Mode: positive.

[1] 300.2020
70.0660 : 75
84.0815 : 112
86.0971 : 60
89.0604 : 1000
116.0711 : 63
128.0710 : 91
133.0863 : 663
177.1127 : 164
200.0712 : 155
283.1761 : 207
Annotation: C12H26O7, seen as [M+NH4]+; assigned to Hexaethylene glycol, OCCOCCOCCOCCOCCOCCO. Retention time: 558 s.
Chance of each structure for C12H26O7 [M+NH4]+: 93% Hexaethylene glycol, OCCOCCOCCOCCOCCOCCO; 7% none of these
Assigned peaks: 89.0604 = C4H9O2+ (*CCOCCO); 133.0863 = C6H13O3+ (*CCOCCOCCO); 283.1761 = C12H27O7+

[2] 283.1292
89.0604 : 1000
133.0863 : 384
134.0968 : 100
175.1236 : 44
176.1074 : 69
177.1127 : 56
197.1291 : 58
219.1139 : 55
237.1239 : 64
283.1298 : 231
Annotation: C13H19N2O5+; most likely C13H18N2O5 as [M+H]+. No structure assigned. Retention time: 561 s.
Assigned peaks: 89.0604 = C4H9O2+; 133.0863 = C6H13O3+; 134.0968 = C9H12N+; 175.1236 = C11H15N2+; 176.1074 = C11H14NO+; 197.1291 = C10H17N2O2+; 219.1139 = C12H15N2O2+; 237.1239 = C12H17N2O3+; 283.1298 = C13H19N2O5+ precursor

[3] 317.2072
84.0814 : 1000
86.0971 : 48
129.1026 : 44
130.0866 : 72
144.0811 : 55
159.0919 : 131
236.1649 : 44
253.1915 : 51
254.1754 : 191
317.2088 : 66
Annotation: C15H29N2O5+; most likely C15H28N2O5 as [M+H]+. No structure assigned. Retention time: 559 s.
Chance of each structure for C15H28N2O5 [M+H]+: 19% 9-[[(5S)-5-amino-5-carboxypentyl]amino]-9-oxononanoic acid, NC(CCCCNC(=O)CCCCCCCC(=O)O)C(=O)O; 6% 9-[[(1S)-5-amino-1-carboxypentyl]amino]-9-oxononanoic acid, NCCCCC(NC(=O)CCCCCCCC(=O)O)C(=O)O (in silico); 75% none of these
Assigned peaks: 84.0814 = C5H10N+; 86.0971 = C5H12N+; 129.1026 = C6H13N2O+; 130.0866 = C6H12NO2+; 144.0811 = C10H10N+; 159.0919 = C10H11N2+; 236.1649 = C14H22NO2+; 253.1915 = C14H25N2O2+; 254.1754 = C14H24NO3+; 317.2088 = C15H29N2O5+ precursor

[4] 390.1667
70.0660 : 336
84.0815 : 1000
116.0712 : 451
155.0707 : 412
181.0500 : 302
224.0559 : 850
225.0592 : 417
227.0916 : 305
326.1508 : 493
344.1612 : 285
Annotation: Ion formula C19H24N3O6+; adduct and structure open. Retention time: 561 s.
Assigned peaks: 70.0660 = C4H8N+; 84.0815 = C5H10N+; 116.0712 = C5H10NO2+; 155.0707 = C8H11O3+; 181.0500 = C9H9O4+; 224.0559 = C10H10NO5+; 227.0916 = C11H15O5+; 326.1508 = C18H20N3O3+; 344.1612 = C18H22N3O4+

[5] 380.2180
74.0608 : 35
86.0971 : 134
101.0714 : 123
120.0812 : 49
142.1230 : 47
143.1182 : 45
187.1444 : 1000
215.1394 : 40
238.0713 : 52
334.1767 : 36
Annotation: C19H30N3O5+; most likely C19H29N3O5 as [M+H]+. No structure assigned. Retention time: 559 s.
Chance of each structure for C19H29N3O5 [M+H]+: 44% Thr-Ile-Phe, CCC(C)C(NC(=O)C(N)C(C)O)C(=O)NC(Cc1ccccc1)C(=O)O; 7% Thr-Leu-Phe, CC(C)CC(NC(=O)C(N)C(C)O)C(=O)NC(Cc1ccccc1)C(=O)O; 49% none of these
Assigned peaks: 86.0971 = C5H12N+; 101.0714 = C4H9N2O+; 120.0812 = C8H10N+; 142.1230 = C8H16NO+; 143.1182 = C7H15N2O+; 187.1444 = C9H19N2O2+; 215.1394 = C10H19N2O3+; 238.0713 = C11H12NO5+

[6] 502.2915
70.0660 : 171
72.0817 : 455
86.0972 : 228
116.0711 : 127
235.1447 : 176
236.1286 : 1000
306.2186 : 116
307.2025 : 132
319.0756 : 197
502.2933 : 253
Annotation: C27H40N3O6+; most likely C27H39N3O6 as [M+H]+. No structure assigned. Likely class: Phenols. Retention time: 556 s.
Chance of each structure for C27H39N3O6 [M+H]+: 7% COc1cc(CCC(=O)NCCCCNCCCNC(=O)CCc2ccc(O)c(OC)c2)ccc1O (in silico); 3% COc1cc(CCC(=O)NCCCN(CCCCN)C(=O)CCc2ccc(O)c(OC)c2)ccc1O (in silico); 90% none of these
Assigned peaks: 70.0660 = C4H8N+; 72.0817 = C4H10N+; 86.0972 = C5H12N+; 116.0711 = C5H10NO2+; 235.1447 = C13H19N2O2+; 236.1286 = C13H18NO3+; 306.2186 = C17H28N3O2+; 307.2025 = C17H27N2O3+; 502.2933 = C27H40N3O6+ precursor

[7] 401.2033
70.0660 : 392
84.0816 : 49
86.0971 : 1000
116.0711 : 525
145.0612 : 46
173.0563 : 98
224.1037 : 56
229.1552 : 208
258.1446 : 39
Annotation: C17H29N4O7+; most likely C17H28N4O7 as [M+H]+. No structure assigned. Retention time: 556 s.
Assigned peaks: 70.0660 = C4H8N+; 84.0816 = C5H10N+; 86.0971 = C5H12N+; 116.0711 = C5H10NO2+; 145.0612 = C5H9N2O3+; 173.0563 = C6H9N2O4+; 224.1037 = C10H14N3O3+; 229.1552 = C11H21N2O3+

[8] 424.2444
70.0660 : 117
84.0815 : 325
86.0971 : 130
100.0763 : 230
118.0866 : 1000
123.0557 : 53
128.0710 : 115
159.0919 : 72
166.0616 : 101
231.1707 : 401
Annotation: C21H34N3O6+; most likely C21H33N3O6 as [M+H]+. No structure assigned. Retention time: 560 s.
Assigned peaks: 70.0660 = C4H8N+; 84.0815 = C5H10N+; 86.0971 = C5H12N+; 100.0763 = C5H10NO+; 118.0866 = C5H12NO2+; 123.0557 = C6H7N2O+; 128.0710 = C6H10NO2+; 159.0919 = C10H11N2+; 166.0616 = C7H8N3O2+; 231.1707 = C11H23N2O3+

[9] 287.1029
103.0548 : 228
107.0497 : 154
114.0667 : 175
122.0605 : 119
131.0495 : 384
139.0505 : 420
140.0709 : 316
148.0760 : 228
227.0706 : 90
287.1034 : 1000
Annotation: Formula C15H14N2O4 ([M+H]+), rings plus double bonds: 10. No structure assigned. Retention time: 564 s.
Assigned peaks: 103.0548 = C8H7+; 107.0497 = C7H7O+; 122.0605 = C7H8NO+; 131.0495 = C9H7O+; 139.0505 = C6H7N2O2+; 140.0709 = C7H10NO2+; 148.0760 = C9H10NO+; 227.0706 = C14H11O3+; 287.1034 = C15H15N2O4+ precursor

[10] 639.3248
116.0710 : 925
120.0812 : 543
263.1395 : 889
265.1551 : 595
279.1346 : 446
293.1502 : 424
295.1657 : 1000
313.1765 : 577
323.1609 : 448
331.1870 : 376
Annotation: C30H47N4O11+; most likely C30H46N4O11 as [M+H]+. No structure assigned. Likely class: Carboxylic acids and derivatives. Retention time: 561 s.
Chance of each structure for C30H46N4O11 [M+H]+: 18% CC(C)CC(NC(=O)C(NCC(=O)C(O)C(O)C(O)CO)C(C)O)C(=O)NC(Cc1ccccc1)C(=O)N1CCCC1C(=O)O (in silico); 82% none of these
Assigned peaks: 116.0710 = C5H10NO2+; 120.0812 = C8H10N+; 263.1395 = C14H19N2O3+; 265.1551 = C14H21N2O3+; 279.1346 = C14H19N2O4+; 293.1502 = C15H21N2O4+; 295.1657 = C15H23N2O4+; 313.1765 = C15H25N2O5+; 323.1609 = C16H23N2O5+; 331.1870 = C15H27N2O6+

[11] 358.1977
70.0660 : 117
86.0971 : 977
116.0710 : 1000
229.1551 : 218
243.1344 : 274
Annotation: C16H28N3O6+; most likely C16H27N3O6 as [M+H]+. No structure assigned. Retention time: 561 s.
Chance of each structure for C16H27N3O6 [M+H]+: 12% CCC(C)C(NC(=O)C(CO)NC(C)=O)C(=O)N1CCCC1C(=O)O (in silico); 88% none of these
Assigned peaks: 70.0660 = C4H8N+; 86.0971 = C5H12N+; 116.0710 = C5H10NO2+; 229.1551 = C11H21N2O3+; 243.1344 = C11H19N2O4+

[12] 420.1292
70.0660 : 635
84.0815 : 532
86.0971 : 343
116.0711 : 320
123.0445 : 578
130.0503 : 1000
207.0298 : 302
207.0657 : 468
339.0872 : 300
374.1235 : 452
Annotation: Best ion formula, uncertain: C20H22NO9+. Retention time: 557 s.
Assigned peaks: 70.0660 = C4H8N+; 84.0815 = C5H10N+; 86.0971 = C5H12N+; 116.0711 = C5H10NO2+; 123.0445 = C7H7O2+; 130.0503 = C5H8NO3+; 207.0298 = C10H7O5+; 207.0657 = C11H11O4+; 339.0872 = C19H15O6+; 374.1235 = C19H20NO7+

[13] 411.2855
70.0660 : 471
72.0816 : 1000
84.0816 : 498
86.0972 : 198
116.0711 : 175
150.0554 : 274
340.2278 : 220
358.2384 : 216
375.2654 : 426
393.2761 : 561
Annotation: Ion formula C22H39N2O5+; adduct and structure open. Retention time: 557 s.
Assigned peaks: 70.0660 = C4H8N+; 72.0816 = C4H10N+; 84.0816 = C5H10N+; 86.0972 = C5H12N+; 116.0711 = C5H10NO2+; 150.0554 = C8H8NO2+; 340.2278 = C22H30NO2+; 358.2384 = C22H32NO3+; 375.2654 = C22H35N2O3+; 393.2761 = C22H37N2O4+

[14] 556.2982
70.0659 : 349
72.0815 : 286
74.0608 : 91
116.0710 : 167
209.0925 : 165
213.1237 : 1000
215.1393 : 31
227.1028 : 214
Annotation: Ion formula C25H42N5O9+; adduct and structure open. Retention time: 560 s.
Assigned peaks: 70.0659 = C4H8N+; 72.0815 = C4H10N+; 74.0608 = C3H8NO+; 116.0710 = C5H10NO2+; 209.0925 = C10H13N2O3+; 213.1237 = C10H17N2O3+; 227.1028 = C10H15N2O4+

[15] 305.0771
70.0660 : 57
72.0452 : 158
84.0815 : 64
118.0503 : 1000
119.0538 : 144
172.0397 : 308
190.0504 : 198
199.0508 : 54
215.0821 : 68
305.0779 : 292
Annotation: C14H13N2O6+ fits the precursor and fragments; [M+H]+ of C14H12N2O6. Structure not assigned. Retention time: 564 s.
Assigned peaks: 70.0660 = C4H8N+; 72.0452 = C3H6NO+; 118.0503 = C4H8NO3+; 172.0397 = C10H6NO2+; 190.0504 = C10H8NO3+; 199.0508 = C11H7N2O2+; 215.0821 = C12H11N2O2+; 305.0779 = C14H13N2O6+ precursor

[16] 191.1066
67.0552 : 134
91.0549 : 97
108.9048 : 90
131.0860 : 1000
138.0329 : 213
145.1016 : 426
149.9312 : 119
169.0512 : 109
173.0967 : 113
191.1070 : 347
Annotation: Ion formula C12H15O2+; adduct and structure open. Retention time: 560 s.
Assigned peaks: 67.0552 = C5H7+; 91.0549 = C7H7+; 131.0860 = C10H11+; 145.1016 = C11H13+; 173.0967 = C12H13O+; 191.1070 = C12H15O2+ precursor

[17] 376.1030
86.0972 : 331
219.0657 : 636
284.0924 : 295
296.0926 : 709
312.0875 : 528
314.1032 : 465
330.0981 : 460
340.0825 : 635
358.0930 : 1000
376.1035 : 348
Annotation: Ion formula C18H18NO8+; adduct and structure open. Retention time: 562 s.
Assigned peaks: 219.0657 = C12H11O4+; 284.0924 = C16H14NO4+; 296.0926 = C17H14NO4+; 312.0875 = C17H14NO5+; 314.1032 = C17H16NO5+; 330.0981 = C17H16NO6+; 340.0825 = C18H14NO6+; 358.0930 = C18H16NO7+; 376.1035 = C18H18NO8+ precursor

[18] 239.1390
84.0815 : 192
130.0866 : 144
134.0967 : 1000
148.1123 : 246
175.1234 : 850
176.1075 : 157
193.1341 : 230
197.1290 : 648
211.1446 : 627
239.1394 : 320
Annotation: Best ion formula, uncertain: C12H19N2O3+. Likely class: Carboxylic acids and derivatives. Retention time: 560 s.
Chance of each structure for C12H18N2O3 [M+H]+: 19% 2-amino-6-(2-formyl-5-methylpyrrol-1-yl)hexanoic acid, Cc1ccc(C=O)n1CCCCC(N)C(=O)O (in silico); 81% none of these
Assigned peaks: 84.0815 = C5H10N+; 130.0866 = C6H12NO2+; 134.0967 = C9H12N+; 148.1123 = C10H14N+; 175.1234 = C11H15N2+; 176.1075 = C11H14NO+; 193.1341 = C11H17N2O+; 197.1290 = C10H17N2O2+; 211.1446 = C11H19N2O2+; 239.1394 = C12H19N2O3+ precursor

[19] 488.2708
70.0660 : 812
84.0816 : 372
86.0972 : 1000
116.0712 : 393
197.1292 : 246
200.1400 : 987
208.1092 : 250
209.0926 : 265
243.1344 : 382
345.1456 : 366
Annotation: C21H38N5O8+; most likely C21H37N5O8 as [M+H]+. No structure assigned. Retention time: 559 s.
Assigned peaks: 70.0660 = C4H8N+; 84.0816 = C5H10N+; 86.0972 = C5H12N+; 116.0712 = C5H10NO2+; 197.1292 = C10H17N2O2+; 200.1400 = C9H18N3O2+; 208.1092 = C10H14N3O2+; 209.0926 = C10H13N2O3+; 243.1344 = C11H19N2O4+; 345.1456 = C18H21N2O5+

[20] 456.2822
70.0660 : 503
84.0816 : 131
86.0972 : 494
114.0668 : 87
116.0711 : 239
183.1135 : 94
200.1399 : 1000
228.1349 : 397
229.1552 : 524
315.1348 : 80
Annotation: C21H38N5O6+; most likely C21H37N5O6 as [M+H]+. No structure assigned. Retention time: 556 s.
Assigned peaks: 70.0660 = C4H8N+; 84.0816 = C5H10N+; 86.0972 = C5H12N+; 114.0668 = C4H8N3O+; 116.0711 = C5H10NO2+; 183.1135 = C9H15N2O2+; 200.1399 = C9H18N3O2+; 228.1349 = C10H18N3O3+; 229.1552 = C11H21N2O3+

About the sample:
Source: Mus musculus
MS platform: Q-Exactive
Study design: Fecal samples of C57BL/6 mice exposed to cadmium or arsenic in drinking water for two weeks, with controls.
Material: feces
Strain: C57BL/6
Time: 2 weeks exposure
Medium: drinking water
Method: nanoLC Q-Exactive positive DDA
Title: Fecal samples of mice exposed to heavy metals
